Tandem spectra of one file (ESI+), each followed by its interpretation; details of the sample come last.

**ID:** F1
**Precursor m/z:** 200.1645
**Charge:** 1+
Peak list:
(79.054, 7) "C6H7+ (C5H15NO2 lost)"
(81.070, 100) "C6H9+ (C5H13NO2 lost)"
(83.049, 3)
(83.086, 6) "C6H11+ (C5H11NO2 lost)"
(85.065, 48) "C5H9O+ (C6H13NO lost)"
(91.054, 12) "C7H7+ (C4H15NO2 lost)"
(93.070, 5) "C7H9+ (C4H13NO2 lost)"
(95.086, 99) "C7H11+ (C4H11NO2 lost)"
(97.065, 9) "C6H9O+ (C5H13NO lost)"
(97.101, 2)
(99.080, 8) "C6H11O+ (C5H11NO lost)"
(105.070, 14) "C8H9+ (C3H13NO2 lost)"
(107.086, 5) "C8H11+ (C3H11NO2 lost)"
(116.143, 8) "C7H18N+ (C4H4O2 lost)"
(119.086, 17) "C9H11+ (C2H11NO2 lost)"
(121.101, 14)
(123.080, 3)
(123.117, 15) "C9H15+ (C2H7NO2 lost)"
(128.951, 8)
(135.117, 3)
(135.945, 2)
(137.133, 9) "C10H17+ (CH5NO2 lost)"
(146.961, 6)
(147.117, 53) "C11H15+ (2 H2O + NH3 lost)"
(158.962, 2)
(165.128, 36) "C11H17O+ (H2O + NH3 lost)"
(183.138, 16) "C11H19O2+ (NH3 lost)"
(200.165, 8) "C11H22NO2+ (precursor)"
Result: Ion formula C11H22NO2+; adduct and structure open. Retention time: 7.7 min.

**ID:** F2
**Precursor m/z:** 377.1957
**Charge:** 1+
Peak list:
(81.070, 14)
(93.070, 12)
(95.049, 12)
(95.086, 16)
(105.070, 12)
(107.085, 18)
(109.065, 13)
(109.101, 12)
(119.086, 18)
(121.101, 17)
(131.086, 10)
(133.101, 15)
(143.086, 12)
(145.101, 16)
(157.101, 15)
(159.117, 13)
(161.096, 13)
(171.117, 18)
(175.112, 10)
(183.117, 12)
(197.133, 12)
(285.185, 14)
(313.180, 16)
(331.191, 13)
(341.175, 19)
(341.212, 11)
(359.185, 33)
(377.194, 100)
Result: No annotation. Retention time: 7.7 min.

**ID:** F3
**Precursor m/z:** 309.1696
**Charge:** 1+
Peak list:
(81.070, 32) "C6H9+"
(85.065, 39) "C5H9O+"
(95.086, 47) "C7H11+"
(105.070, 37) "C8H9+"
(107.086, 49) "C8H11+"
(109.065, 34) "C7H9O+"
(109.101, 34) "C8H13+"
(119.086, 41) "C9H11+ (C8H14O5 lost)"
(121.101, 45)
(123.080, 37) "C8H11O+ (C9H14O4 lost)"
(133.101, 30)
(135.080, 34) "C9H11O+ (C8H14O4 lost)"
(145.101, 36)
(147.117, 33) "C11H15+ (C6H10O5 lost)"
(149.096, 35) "C10H13O+ (C7H12O4 lost)"
(157.101, 38) "C12H13+ (C5H12O5 lost)"
(159.117, 38) "C12H15+ (C5H10O5 lost)"
(171.117, 36) "C13H15+ (C4H10O5 lost)"
(173.133, 33) "C13H17+ (C4H8O5 lost)"
(175.112, 33) "C12H15O+ (C5H10O4 lost)"
(217.123, 31)
(231.138, 41) "C15H19O2+ (C2H6O3 lost)"
(245.154, 45) "C16H21O2+ (CH2O2 + H2O lost)"
(263.165, 34) "C16H23O3+ (CH2O2 lost)"
(273.184, 31)
(291.159, 64) "C17H23O4+ (H2O lost)"
(291.196, 43)
(309.169, 100) "C17H25O5+ (precursor)"
Result: Ion formula C17H25O5+; adduct and structure open. Retention time: 7.7 min.

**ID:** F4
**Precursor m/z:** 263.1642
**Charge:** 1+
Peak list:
(93.070, 19) "C7H9+ (C9H14O3 lost)"
(95.086, 19) "C7H11+ (C9H12O3 lost)"
(105.070, 22) "C8H9+ (C8H14O3 lost)"
(107.086, 34) "C8H11+ (C8H12O3 lost)"
(109.065, 16) "C7H9O+ (C9H14O2 lost)"
(119.086, 28) "C9H11+ (C7H12O3 lost)"
(121.101, 16)
(133.101, 27)
(137.096, 24) "C9H13O+ (C7H10O2 lost)"
(143.086, 19) "C11H11+ (C5H12O3 lost)"
(145.101, 23)
(157.101, 29) "C12H13+ (C4H10O3 lost)"
(159.117, 25) "C12H15+ (C4H8O3 lost)"
(161.096, 27) "C11H13O+ (C5H10O2 lost)"
(171.117, 23) "C13H15+ (C3H8O3 lost)"
(175.112, 22) "C12H15O+ (C4H8O2 lost)"
(185.133, 16) "C14H17+ (C2H6O3 lost)"
(189.091, 17) "C12H13O2+ (C4H10O lost)"
(189.127, 19) "C13H17O+ (C3H6O2 lost)"
(199.148, 19) "C15H19+ (CH2O2 + H2O lost)"
(203.107, 24) "C13H15O2+ (C3H8O lost)"
(203.143, 23) "C14H19O+ (C2H4O2 lost)"
(217.123, 25)
(217.158, 24) "C15H21O+ (CH2O2 lost)"
(227.143, 18) "C16H19O+ (2 H2O lost)"
(245.117, 23)
(245.154, 83) "C16H21O2+ (H2O lost)"
(263.164, 100) "C16H23O3+ (precursor)"
Result: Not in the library, but it fragments like Damsin (C=C1C(=O)OC2C1CCC(C)C1CCC(=O)C12C) offset by +14.0157 = +CH2. So [M+H]+ of C16H22O3. Probably one more CH2 (methylated form or homolog); the site is not known. Treat the relationship as a lead only. Co-elutes with F3, which gives this ion as a fragment: possibly formed in the source. Retention time: 7.8 min.

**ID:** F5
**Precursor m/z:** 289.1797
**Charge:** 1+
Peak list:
(81.070, 23) "C6H9+"
(95.086, 20) "C7H11+ (C11H14O3 lost)"
(105.070, 23) "C8H9+ (C10H16O3 lost)"
(107.086, 27) "C8H11+ (C10H14O3 lost)"
(109.065, 21) "C7H9O+ (C11H16O2 lost)"
(119.086, 31) "C9H11+ (C9H14O3 lost)"
(131.086, 20) "C10H11+ (C8H14O3 lost)"
(133.101, 29)
(143.086, 21) "C11H11+ (C7H14O3 lost)"
(145.101, 33)
(157.102, 27) "C12H13+ (C6H12O3 lost)"
(159.117, 33) "C12H15+ (C6H10O3 lost)"
(169.101, 20) "C13H13+ (C5H12O3 lost)"
(171.117, 26) "C13H15+ (C5H10O3 lost)"
(173.096, 26) "C12H13O+ (C6H12O2 lost)"
(183.117, 21) "C14H15+ (C4H10O3 lost)"
(185.132, 24) "C14H17+ (C4H8O3 lost)"
(187.112, 36) "C13H15O+ (C5H10O2 lost)"
(201.128, 22) "C14H17O+ (C4H8O2 lost)"
(211.148, 20) "C16H19+ (C2H6O3 lost)"
(229.123, 20) "C15H17O2+ (C3H8O lost)"
(229.159, 35) "C16H21O+ (C2H4O2 lost)"
(243.138, 22) "C16H19O2+ (C2H6O lost)"
(243.175, 29) "C17H23O+ (CH2O2 lost)"
(253.159, 23) "C18H21O+ (2 H2O lost)"
(271.134, 22)
(271.169, 74) "C18H23O2+ (H2O lost)"
(289.180, 100) "C18H25O3+ (precursor)"
Result: Ion formula C18H25O3+; adduct and structure open. Retention time: 7.8 min.

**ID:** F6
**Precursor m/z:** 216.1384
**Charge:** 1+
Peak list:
(81.070, 1) "C6H9+ (C8H9NO lost)"
(84.045, 11) "C4H6NO+ (C10H12 lost)"
(91.054, 3) "C7H7+ (C7H11NO lost)"
(93.070, 1) "C7H9+ (C7H9NO lost)"
(110.060, 1) "C6H8NO+ (C8H10 lost)"
(115.054, 1) "C9H7+ (C5H11NO lost)"
(117.070, 3) "C9H9+ (C5H9NO lost)"
(124.076, 11) "C7H10NO+ (C7H8 lost)"
(129.070, 2) "C10H9+ (C4H9NO lost)"
(131.085, 1) "C10H11+ (C4H7NO lost)"
(138.091, 10) "C8H12NO+ (C6H6 lost)"
(155.085, 1) "C12H11+ (C2H7NO lost)"
(157.101, 3) "C12H13+ (C2H5NO lost)"
(162.136, 1)
(171.117, 1) "C13H15+ (CH3NO lost)"
(175.074, 1)
(180.139, 1)
(181.101, 1) "C14H13+ (H2O + NH3 lost)"
(188.143, 2) "C13H18N+ (CO lost)"
(199.112, 1) "C14H15O+ (NH3 lost)"
(216.139, 100) "C14H18NO+ (precursor)"
Result: Likely formula C14H17NO ([M+H]+, ion C14H18NO+). Retention time: 7.8 min.
Structure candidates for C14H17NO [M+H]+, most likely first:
- 5-benzyl-1,2,5,6,7,8-hexahydropyrrolizin-3-one, O=C1CCC2CCC(Cc3ccccc3)N12, p=0.45
- other, p=0.55

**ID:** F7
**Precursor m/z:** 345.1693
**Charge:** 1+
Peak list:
(81.070, 7) "C6H9+"
(93.070, 9) "C7H9+"
(95.049, 9) "C6H7O+"
(95.086, 7) "C7H11+"
(105.070, 9) "C8H9+"
(107.086, 10) "C8H11+"
(119.086, 7) "C9H11+"
(121.101, 6)
(131.086, 6) "C10H11+"
(133.101, 8)
(143.085, 6) "C11H11+"
(145.101, 8)
(147.081, 5) "C10H11O+ (C10H14O4 lost)"
(157.101, 8) "C12H13+ (C8H12O5 lost)"
(159.117, 8) "C12H15+ (C8H10O5 lost)"
(171.116, 7) "C13H15+ (C7H10O5 lost)"
(173.133, 6) "C13H17+ (C7H8O5 lost)"
(175.112, 6) "C12H15O+ (C8H10O4 lost)"
(183.117, 7) "C14H15+ (C6H10O5 lost)"
(211.149, 6) "C16H19+ (C4H6O5 lost)"
(225.128, 6) "C16H17O+ (C4H8O4 lost)"
(253.159, 6) "C18H21O+ (C2H4O4 lost)"
(281.154, 9) "C19H21O2+ (CH2O2 + H2O lost)"
(285.148, 6) "C18H21O3+ (C2H4O2 lost)"
(299.165, 14) "C19H23O3+ (CH2O2 lost)"
(327.159, 15) "C20H23O4+ (H2O lost)"
(327.196, 10)
(345.168, 100) "C20H25O5+ (precursor)"
Result: Ion formula C20H25O5+; adduct and structure open. Retention time: 7.8 min.

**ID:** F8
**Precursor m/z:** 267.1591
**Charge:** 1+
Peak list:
(81.070, 12) "C6H9+ (C9H14O4 lost)"
(83.049, 12) "C5H7O+ (C10H16O3 lost)"
(93.070, 18) "C7H9+ (C8H14O4 lost)"
(95.086, 18) "C7H11+ (C8H12O4 lost)"
(97.065, 38) "C6H9O+ (C9H14O3 lost)"
(107.086, 16) "C8H11+ (C7H12O4 lost)"
(109.065, 13) "C7H9O+ (C8H14O3 lost)"
(111.080, 14) "C7H11O+ (C8H12O3 lost)"
(119.086, 14) "C9H11+ (C6H12O4 lost)"
(121.101, 14)
(123.080, 19) "C8H11O+ (C7H12O3 lost)"
(133.101, 13)
(139.075, 15) "C8H11O2+ (C7H12O2 lost)"
(151.075, 17) "C9H11O2+ (C6H12O2 lost)"
(151.112, 17) "C10H15O+ (C5H8O3 lost)"
(161.133, 13) "C12H17+ (C3H6O4 lost)"
(171.117, 11) "C13H15+ (C2H8O4 lost)"
(175.112, 13) "C12H15O+ (C3H8O3 lost)"
(189.128, 27) "C13H17O+ (C2H6O3 lost)"
(193.122, 36) "C12H17O2+ (C3H6O2 lost)"
(203.144, 13) "C14H19O+ (CH2O2 + H2O lost)"
(207.138, 97) "C13H19O2+ (C2H4O2 lost)"
(217.122, 44) "C14H17O2+ (CH6O2 lost)"
(221.153, 15) "C14H21O2+ (CH2O2 lost)"
(231.138, 14) "C15H19O2+ (2 H2O lost)"
(235.133, 93) "C14H19O3+ (CH4O lost)"
(249.148, 25) "C15H21O3+ (H2O lost)"
(267.159, 100) "C15H23O4+ (precursor)"
Result: Ion formula C15H23O4+; adduct and structure open. Retention time: 7.8 min.

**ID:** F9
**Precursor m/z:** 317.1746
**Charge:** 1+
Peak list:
(81.070, 13) "C6H9+"
(93.070, 16) "C7H9+"
(95.086, 15) "C7H11+"
(105.070, 15) "C8H9+"
(107.085, 16) "C8H11+"
(109.101, 15) "C8H13+"
(119.086, 18) "C9H11+ (C10H14O4 lost)"
(133.101, 15)
(143.086, 14) "C11H11+ (C8H14O4 lost)"
(145.101, 19)
(157.101, 22) "C12H13+ (C7H12O4 lost)"
(159.117, 19) "C12H15+ (C7H10O4 lost)"
(169.101, 14) "C13H13+ (C6H12O4 lost)"
(171.117, 20) "C13H15+ (C6H10O4 lost)"
(173.096, 13) "C12H13O+ (C7H12O3 lost)"
(173.133, 14) "C13H17+ (C6H8O4 lost)"
(183.117, 16) "C14H15+ (C5H10O4 lost)"
(197.133, 19) "C15H17+ (C4H8O4 lost)"
(211.148, 17) "C16H19+ (C3H6O4 lost)"
(215.107, 15) "C14H15O2+ (C5H10O2 lost)"
(229.122, 13) "C15H17O2+ (C4H8O2 lost)"
(253.159, 16) "C18H21O+ (CH2O2 + H2O lost)"
(257.154, 18) "C17H21O2+ (C2H4O2 lost)"
(271.169, 33) "C18H23O2+ (CH2O2 lost)"
(281.154, 18) "C19H21O2+ (2 H2O lost)"
(299.164, 39) "C19H23O3+ (H2O lost)"
(299.201, 21)
(317.174, 100) "C19H25O4+ (precursor)"
Result: Ion formula C19H25O4+; adduct and structure open. Retention time: 7.8 min.

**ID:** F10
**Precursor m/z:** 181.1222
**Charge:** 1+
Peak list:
(79.054, 2) "C6H7+ (C5H10O2 lost)"
(81.070, 3) "C6H9+ (C5H8O2 lost)"
(83.049, 1)
(91.054, 1) "C7H7+ (C4H10O2 lost)"
(93.070, 6) "C7H9+ (C4H8O2 lost)"
(95.049, 1)
(95.086, 7) "C7H11+ (C4H6O2 lost)"
(97.065, 1) "C6H9O+ (C5H8O lost)"
(105.070, 1) "C8H9+ (C3H8O2 lost)"
(107.086, 13) "C8H11+ (C3H6O2 lost)"
(109.065, 1)
(109.101, 1) "C8H13+ (C3H4O2 lost)"
(111.080, 1)
(116.002, 1)
(119.086, 1) "C9H11+ (C2H6O2 lost)"
(121.065, 2) "C8H9O+ (C3H8O lost)"
(121.101, 11)
(123.080, 3) "C8H11O+ (C3H6O lost)"
(125.060, 3) "C7H9O2+ (C4H8 lost)"
(135.081, 2)
(135.117, 25) "C10H15+ (CH2O2 lost)"
(137.096, 1)
(137.133, 1) "C10H17+ (CO2 lost)"
(139.075, 4) "C8H11O2+ (C3H6 lost)"
(145.101, 6)
(153.127, 2) "C10H17O+ (CO lost)"
(163.112, 20) "C11H15O+ (H2O lost)"
(181.122, 100) "C11H17O2+ (precursor)"
Result: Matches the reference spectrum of Dihydroactinidiolide. Formula C11H16O2, ion [M+H]+, structure CC1(C)CCCC2(C)OC(=O)C=C12. Compound class: Benzofurans. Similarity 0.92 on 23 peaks. Retention time: 7.8 min.

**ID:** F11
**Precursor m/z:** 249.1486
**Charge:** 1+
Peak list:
(93.070, 15) "C7H9+ (C8H12O3 lost)"
(95.049, 100) "C6H7O+ (C9H14O2 lost)"
(95.086, 11) "C7H11+ (C8H10O3 lost)"
(105.070, 17) "C8H9+ (C7H12O3 lost)"
(107.086, 20) "C8H11+ (C7H10O3 lost)"
(111.080, 17) "C7H11O+ (C8H10O2 lost)"
(119.086, 19) "C9H11+ (C6H10O3 lost)"
(121.101, 17)
(133.101, 17)
(143.086, 14) "C11H11+ (C4H10O3 lost)"
(145.101, 17)
(147.080, 13) "C10H11O+ (C5H10O2 lost)"
(147.117, 17) "C11H15+ (C4H6O3 lost)"
(157.101, 14) "C12H13+ (C3H8O3 lost)"
(159.117, 14) "C12H15+ (C3H6O3 lost)"
(161.096, 17) "C11H13O+ (C4H8O2 lost)"
(161.133, 14) "C12H17+ (C3H4O3 lost)"
(171.117, 15) "C13H15+ (C2H6O3 lost)"
(175.112, 15) "C12H15O+ (C3H6O2 lost)"
(185.133, 16) "C14H17+ (CH2O2 + H2O lost)"
(189.091, 18) "C12H13O2+ (C3H8O lost)"
(189.127, 25) "C13H17O+ (C2H4O2 lost)"
(203.106, 12) "C13H15O2+ (C2H6O lost)"
(203.143, 24) "C14H19O+ (CH2O2 lost)"
(207.138, 12) "C13H19O2+ (C2H2O lost)"
(231.102, 20)
(231.138, 37) "C15H19O2+ (H2O lost)"
(249.148, 87) "C15H21O3+ (precursor)"
Result: Ion formula C15H21O3+; adduct and structure open. Likely class: Prenol lipids. Retention time: 7.8 min.

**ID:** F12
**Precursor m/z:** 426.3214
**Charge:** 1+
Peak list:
(81.070, 6) "C6H9+"
(88.039, 7) "C3H6NO2+"
(93.070, 4) "C7H9+"
(95.086, 8) "C7H11+"
(105.070, 3) "C8H9+"
(107.086, 9) "C8H11+"
(109.101, 9) "C8H13+"
(119.086, 4) "C9H11+"
(121.101, 6)
(123.117, 3) "C9H15+"
(133.101, 4)
(135.117, 2) "C10H15+"
(137.096, 17) "C9H13O+"
(145.101, 3)
(152.107, 2) "C9H14NO+"
(159.117, 3) "C12H15+"
(163.112, 3) "C11H15O+"
(170.118, 6) "C9H16NO2+"
(175.149, 3) "C13H19+"
(254.211, 3) "C15H28NO2+ (C9H16O3 lost)"
(330.279, 4) "C22H36NO+ (C2H8O4 lost)"
(348.290, 9) "C22H38NO2+ (C2H6O3 lost)"
(366.153, 2)
(366.301, 9) "C22H40NO3+ (C2H4O2 lost)"
(372.291, 3)
(390.301, 4) "C24H40NO3+ (2 H2O lost)"
(408.311, 11) "C24H42NO4+ (H2O lost)"
(426.322, 100) "C24H44NO5+ (precursor)"
Result: Ion formula C24H44NO5+; adduct and structure open. Retention time: 7.9 min.

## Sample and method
Source given for the study: environmental samples
Mass spectrometer: Q Exactive
Sample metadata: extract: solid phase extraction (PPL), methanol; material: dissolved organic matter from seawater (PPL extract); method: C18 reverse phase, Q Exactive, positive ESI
Data set: Lab ETNP 2017 and 2018
